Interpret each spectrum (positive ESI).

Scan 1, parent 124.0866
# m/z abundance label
42.0329 76 C2H4N+ (loss of C4H6N2)
42.0562 2
43.0174 12
83.0598 70 C4H7N2+ (loss of C2H3N)
83.1008 2
105.0712 6
107.0576 9
109.0524 15
109.0654 5
124.0862 100 precursor
What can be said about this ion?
The ion is C6H10N3+. Retention time: 17.7 min.

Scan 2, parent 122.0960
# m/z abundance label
41.0384 18 C3H5+ (loss of C5H7N)
66.0459 32
77.0386 84 C6H5+ (loss of C2H7N)
77.0814 1
79.0528 25
82.0626 6
89.0386 18
91.0409 54
91.0938 4
106.0640 100 C7H8N+ (loss of CH4)
What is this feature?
C8H12N+; most likely C8H11N as [M+H]+. No structure assigned. Retention time: 17.7 min.
Candidates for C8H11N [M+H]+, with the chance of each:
- 0.24 2,4,6-Trimethylpyridine, Cc1cc(C)nc(C)c1
- 0.06 2,3,6-trimethylpyridine, Cc1ccc(C)c(C)n1
- 0.70 none of these

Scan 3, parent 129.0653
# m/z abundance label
42.0334 88 C2H4N+ (loss of C3H5NO2)
42.0646 5
59.0602 100 C2H7N2+ (loss of C3H2O2)
59.0854 1
60.0432 84 C2H6NO+ (loss of C3H3NO)
60.0813 1
71.0494 17 C4H7O+ (loss of CH2N2O)
83.0602 32 C4H7N2+ (loss of CH2O2)
101.0696 18 C4H9N2O+ (loss of CO)
What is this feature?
The ion is C5H9N2O2+. Retention time: 17.7 min.

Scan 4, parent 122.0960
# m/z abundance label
41.0378 100 C3H5+ (loss of C5H7N)
51.0221 50 C4H3+ (loss of C4H9N)
53.0380 83 C4H5+ (loss of C4H7N)
77.0377 78 C6H5+ (loss of C2H7N)
79.0539 39 C6H7+ (loss of C2H5N)
79.0933 12
80.0490 31 C5H6N+ (loss of C3H6)
92.0476 32
106.0644 74 C7H8N+ (loss of CH4)
122.0943 15
Identity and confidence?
The ion is C8H12N+. Likely class: Pyridines and derivatives. Retention time: 17.8 min.

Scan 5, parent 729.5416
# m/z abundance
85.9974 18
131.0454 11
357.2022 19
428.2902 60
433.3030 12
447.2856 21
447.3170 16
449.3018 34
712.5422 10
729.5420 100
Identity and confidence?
No annotation. Retention time: 17.8 min.

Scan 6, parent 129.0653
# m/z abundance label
42.0332 31 C2H4N+ (loss of C3H5NO2)
43.0182 6 C2H3O+ (loss of C3H6N2O)
46.0268 2
59.0595 100 C2H7N2+ (loss of C3H2O2)
60.0440 83 C2H6NO+ (loss of C3H3NO)
60.0785 2
83.0601 35 C4H7N2+ (loss of CH2O2)
83.1071 1
101.0687 2
Which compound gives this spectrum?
The ion is C5H9N2O2+. Retention time: 17.8 min.

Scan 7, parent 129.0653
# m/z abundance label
42.0326 100 C2H4N+ (loss of C3H5NO2)
42.0631 2
43.0169 79 C2H3O+ (loss of C3H6N2O)
43.0409 3
46.0274 12
59.0597 76 C2H7N2+ (loss of C3H2O2)
59.0885 2
59.9283 4
60.0434 32 C2H6NO+ (loss of C3H3NO)
Which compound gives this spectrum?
The ion is C5H9N2O2+. Retention time: 17.8 min.

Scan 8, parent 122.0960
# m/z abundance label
41.0374 2 C3H5+ (loss of C5H7N)
53.0381 9 C4H5+ (loss of C4H7N)
79.0539 18 C6H7+ (loss of C2H5N)
81.0693 5 C6H9+ (loss of C2H3N)
107.0722 17 C7H9N+•
122.0960 100 precursor
Annotation?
C8H12N+; most likely C8H11N as [M+H]+. No structure assigned. Likely class: Pyridines and derivatives. Retention time: 17.8 min.
Candidates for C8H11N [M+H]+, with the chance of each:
- 0.24 2,4,6-Trimethylpyridine, Cc1cc(C)nc(C)c1
- 0.11 2,3,6-trimethylpyridine, Cc1ccc(C)c(C)n1
- 0.65 none of these

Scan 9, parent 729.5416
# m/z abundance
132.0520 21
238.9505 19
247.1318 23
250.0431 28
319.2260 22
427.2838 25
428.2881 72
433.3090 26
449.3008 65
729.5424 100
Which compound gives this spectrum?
Not annotated. Retention time: 17.8 min.

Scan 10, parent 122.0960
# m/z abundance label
53.0384 10 C4H5+ (loss of C4H7N)
77.0387 2 C6H5+ (loss of C2H7N)
79.0540 32 C6H7+ (loss of C2H5N)
79.0811 2
82.0775 1
105.0714 1
106.0731 1
107.0735 31 C7H9N+•
107.1017 2
122.0961 100 precursor
What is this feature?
C8H12N+; most likely C8H11N as [M+H]+. No structure assigned. Likely class: Pyridines and derivatives. Retention time: 17.8 min.
Candidates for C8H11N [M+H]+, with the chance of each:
- 0.48 2,4,6-Trimethylpyridine, Cc1cc(C)nc(C)c1
- 0.06 2,3,6-trimethylpyridine, Cc1ccc(C)c(C)n1
- 0.46 none of these

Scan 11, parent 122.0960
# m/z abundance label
42.0339 7 C2H4N+ (loss of C6H8)
52.0284 11
53.0371 40
65.0371 34
66.0453 10
77.0383 100 C6H5+ (loss of C2H7N)
78.0459 30 C6H6+•
79.0540 26 C6H7+ (loss of C2H5N)
106.0650 25 C7H8N+ (loss of CH4)
107.0716 33 C7H9N+•
Best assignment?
C8H12N+; most likely C8H11N as [M+H]+. No structure assigned. Likely class: Pyridines and derivatives. Retention time: 17.8 min.
Candidates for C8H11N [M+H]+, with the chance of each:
- 0.07 2,4,6-Trimethylpyridine, Cc1cc(C)nc(C)c1
- 0.04 2,3,6-trimethylpyridine, Cc1ccc(C)c(C)n1
- 0.89 none of these

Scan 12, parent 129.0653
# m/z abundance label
42.0325 43 C2H4N+ (loss of C3H5NO2)
43.0167 37 C2H3O+ (loss of C3H6N2O)
57.0326 37 C3H5O+ (loss of C2H4N2O)
59.0597 100 C2H7N2+ (loss of C3H2O2)
59.0893 2
60.0438 98 C2H6NO+ (loss of C3H3NO)
60.0839 2
71.0602 17 C3H7N2+ (loss of C2H2O2)
83.0602 86 C4H7N2+ (loss of CH2O2)
83.0949 5
Identity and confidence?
The ion is C5H9N2O2+. Retention time: 17.8 min.

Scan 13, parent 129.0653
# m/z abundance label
42.0332 100 C2H4N+ (loss of C3H5NO2)
42.0675 3
43.0177 42 C2H3O+ (loss of C3H6N2O)
43.0299 12
43.0526 2
59.0600 26 C2H7N2+ (loss of C3H2O2)
60.0438 47 C2H6NO+ (loss of C3H3NO)
87.0538 14
87.0630 2
What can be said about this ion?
The ion is C5H9N2O2+. Retention time: 17.8 min.

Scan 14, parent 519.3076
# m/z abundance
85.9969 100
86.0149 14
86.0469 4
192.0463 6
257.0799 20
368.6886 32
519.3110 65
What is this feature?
No confident match or formula. Retention time: 17.9 min.

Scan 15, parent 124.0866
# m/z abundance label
42.0335 70 C2H4N+ (loss of C4H6N2)
43.0188 3
82.0675 1
83.0605 100 C4H7N2+ (loss of C2H3N)
83.0990 2
95.0714 4
107.0602 12 C6H7N2+ (loss of NH3)
124.0873 87 precursor
Annotation?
The ion is C6H10N3+. Retention time: 18.0 min.

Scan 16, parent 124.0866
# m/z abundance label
42.0332 100 C2H4N+ (loss of C4H6N2)
42.0676 2
51.0218 14 C4H3+ (loss of C2H7N3)
66.0336 5 C4H4N+ (loss of C2H6N2)
79.0537 2
108.0634 28
What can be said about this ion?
C6H10N3+; most likely C6H9N3 as [M+H]+. No structure assigned. Retention time: 18.0 min.
Candidates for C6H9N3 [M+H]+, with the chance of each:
- 0.49 benzene-1,3,5-triamine, Nc1cc(N)cc(N)c1
- 0.03 5-methyl-6-methylidenepyrimidin-1-amine, C=C1C(C)=CN=CN1N
- 0.48 none of these

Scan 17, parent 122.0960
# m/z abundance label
41.0371 41
64.0303 32 C5H4+•
66.0447 39
67.0407 25
77.0375 63 C6H5+ (loss of C2H7N)
78.0330 61 C5H4N+ (loss of C3H8)
79.0523 45
104.0488 45
106.0643 100 C7H8N+ (loss of CH4)
107.0723 24 C7H9N+•
Annotation?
C8H12N+; most likely C8H11N as [M+H]+. No structure assigned. Likely class: Pyridines and derivatives. Retention time: 18.0 min.
Candidates, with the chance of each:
- 0.37 2,4,6-Trimethylpyridine, Cc1cc(C)nc(C)c1 as [M+H]+
- 0.03 1,3,4-trimethylpyridin-1-ium, Cc1cc[n+](C)cc1C as [M]+
- 0.03 2,3,6-trimethylpyridine, Cc1ccc(C)c(C)n1 as [M+H]+
- 0.57 none of these

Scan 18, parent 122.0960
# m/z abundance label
41.0368 13
53.0377 3 C4H5+ (loss of C4H7N)
77.0389 1 C6H5+ (loss of C2H7N)
79.0538 23 C6H7+ (loss of C2H5N)
81.0684 12
94.0638 21 C6H8N+ (loss of C2H4)
106.0648 12 C7H8N+ (loss of CH4)
106.1262 2
107.0710 13
122.0959 100 precursor
Which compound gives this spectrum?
The ion is C8H12N+. Likely class: Pyridines and derivatives. Retention time: 18.0 min.

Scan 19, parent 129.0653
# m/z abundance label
42.0327 99 C2H4N+ (loss of C3H5NO2)
43.0170 54 C2H3O+ (loss of C3H6N2O)
43.0530 23 C3H7+ (loss of C2H2N2O2)
59.0597 100 C2H7N2+ (loss of C3H2O2)
59.0809 4
60.0438 27 C2H6NO+ (loss of C3H3NO)
71.0591 27 C3H7N2+ (loss of C2H2O2)
83.0590 33 C4H7N2+ (loss of CH2O2)
83.0852 4
83.1010 2
What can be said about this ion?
The ion is C5H9N2O2+. Retention time: 18.0 min.

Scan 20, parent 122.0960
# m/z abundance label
41.0385 5 C3H5+ (loss of C5H7N)
79.0537 40 C6H7+ (loss of C2H5N)
79.0817 2
79.1025 1
79.9530 1
81.0693 5 C6H9+ (loss of C2H3N)
106.0654 12 C7H8N+ (loss of CH4)
107.0729 23 C7H9N+•
107.1019 1
122.0965 100 precursor
Which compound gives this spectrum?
C8H12N+; most likely C8H11N as [M+H]+. No structure assigned. Likely class: Pyridines and derivatives. Retention time: 18.1 min.
Candidates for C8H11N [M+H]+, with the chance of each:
- 0.48 2,4,6-Trimethylpyridine, Cc1cc(C)nc(C)c1
- 0.06 2,3,6-trimethylpyridine, Cc1ccc(C)c(C)n1
- 0.46 none of these

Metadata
Organism: Aspergillus section Flavi
Acquired on: Agilent Quadrupole Time-of-Flight LC/MS
Study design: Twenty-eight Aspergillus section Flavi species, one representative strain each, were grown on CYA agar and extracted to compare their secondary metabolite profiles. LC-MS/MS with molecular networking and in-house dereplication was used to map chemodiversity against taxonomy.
Medium: Czapek yeast agar (CYA)
Extract: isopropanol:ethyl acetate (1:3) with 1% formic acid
Material: agar culture plugs
Time: 7 days
Data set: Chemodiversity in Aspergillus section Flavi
